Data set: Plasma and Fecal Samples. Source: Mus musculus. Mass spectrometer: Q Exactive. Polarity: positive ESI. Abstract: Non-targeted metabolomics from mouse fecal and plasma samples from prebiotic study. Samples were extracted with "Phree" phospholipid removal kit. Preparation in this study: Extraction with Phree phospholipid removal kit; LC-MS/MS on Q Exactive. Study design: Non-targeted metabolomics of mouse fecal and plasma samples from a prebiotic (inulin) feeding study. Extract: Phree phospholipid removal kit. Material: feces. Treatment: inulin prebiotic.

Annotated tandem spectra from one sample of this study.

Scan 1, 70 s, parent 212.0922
81.034 19
84.045 27
84.081 48 C5H10N+
86.097 24
87.045 26
98.061 22
98.976 40
105.070 287 C8H9+
114.055 62 C5H8NO2+ loss of C5H6O2
116.071 33
120.081 63 C8H10N+ loss of C2H4O4
123.056 19
124.076 16
125.071 22
126.055 35
129.102 20
130.050 18
134.997 17
138.055 25
138.092 34
140.071 94 C7H10NO2+ loss of C3H4O2
148.076 19
152.071 46 C8H10NO2+ loss of C2H4O2
154.087 19
166.050 52 C8H8NO3+ loss of C2H6O
166.086 100 C9H12NO2+ loss of CH2O2
170.081 19
176.071 18
184.097 999 C9H14NO3+ loss of CO
194.045 26
194.082 115 C10H12NO3+ loss of H2O
194.100 26
194.117 176
195.077 32
195.149 20
212.092 756 precursor
Annotation: Ion formula C10H14NO4+; adduct and structure open.

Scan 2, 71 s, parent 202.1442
84.045 7
84.082 6
85.029 18 C4H5O2+
86.061 28 C4H8NO+
86.097 14 C5H12N+
88.113 9
89.043 10
96.045 9
98.024 9
98.097 7
100.076 6
100.113 28 C6H14N+
105.071 6
110.061 10
112.076 6
114.055 48 C5H8NO2+ loss of C5H12O
116.035 14 C4H6NO3+ loss of C6H14
116.071 17 C5H10NO2+ loss of C5H10O
124.076 13 C7H10NO+ loss of C3H10O2
128.071 42 C6H10NO2+ loss of C4H10O
130.123 41 C7H16NO+ loss of C3H4O2
132.066 32 C5H10NO3+ loss of C5H10
138.092 8
142.087 16 C7H12NO2+ loss of C3H8O
142.123 41 C8H16NO+ loss of C2H4O2
146.081 324 C6H12NO3+ loss of C4H8
156.045 11
156.102 21 C8H14NO2+ loss of C2H6O
156.138 28 C9H18NO+ loss of CH2O2
160.097 8
166.087 6
166.123 6
174.055 35
184.098 29
184.133 126 C10H18NO2+ loss of H2O
202.144 999 precursor
Annotation: Ion formula C10H20NO3+; adduct and structure open.

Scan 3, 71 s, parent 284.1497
105.070 330 C8H9+
122.097 28 C8H12N+
134.097 230 C9H12N+
146.096 10 C10H12N+
164.107 13 C10H14NO+
200.107 67
206.118 11
248.128 144 C14H18NO3+ loss of 2 H2O
266.139 999 C14H20NO4+ loss of H2O
284.149 110 precursor
Annotation: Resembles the [M+H]+ spectrum of a known compound (OCC(O)C(O)C(O)C(CO)NCCc1ccccc1, m/z 286.1649); the precursor differs by -H2. (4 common, 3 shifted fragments) Likely C14H21NO5, observed as [M+H]+. Most simply two fewer hydrogens (one more ring or double bond), position undetermined.

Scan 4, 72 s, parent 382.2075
81.034 14
84.081 12
85.029 104 C4H5O2+
86.097 11
87.045 13
88.113 18
97.029 36
99.044 11
100.113 23
105.070 39
109.029 13
110.072 14
116.071 13
122.097 33
127.039 39
130.123 12
132.066 12
145.050 26
146.081 77 C6H12NO3+
156.077 19
166.123 32
184.134 49 C10H18NO2+
202.144 999 C10H20NO3+
214.144 42 C11H20NO3+
220.155 100 C10H22NO4+
232.155 121 C11H22NO4+
264.082 21
346.187 40 C16H28NO7+ loss of 2 H2O
364.197 693 C16H30NO8+ loss of H2O
382.207 158 precursor
Annotation: Ion C16H32NO9+, likely [M+H]+ of C16H31NO9; structure open.

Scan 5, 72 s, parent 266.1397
79.055 14
81.034 13
84.082 29 C5H10N+
85.029 14
86.097 31 C5H12N+
89.043 40
91.055 14
97.029 15
99.045 25
101.060 19
103.055 14
105.070 733 C8H9+
116.071 13
117.055 22
117.070 14
121.065 19
122.097 124 C8H12N+
129.102 18
130.086 12
134.097 332 C9H12N+
146.097 12
150.078 592
162.055 12
164.107 19
166.086 31 C9H12NO2+
188.108 14
200.107 61 C13H14NO+ loss of CH6O3
206.118 14
220.061 16
220.134 15
230.067 13
243.015 21
248.055 23
248.129 194 C14H18NO3+ loss of H2O
248.169 12
266.139 999 precursor
Annotation: Ion formula C14H20NO4+; adduct and structure open.
Possible structures for C14H21NO5 [M+H-H2O]+ (probability): 3,4,5,6-tetrahydroxy-2-(2-phenylethylamino)hexanal, O=CC(NCCc1ccccc1)C(O)C(O)C(O)CO: 15% | O=C(CNCCc1ccccc1)C(O)C(O)C(O)CO (in silico): 4% | none of these: 81%
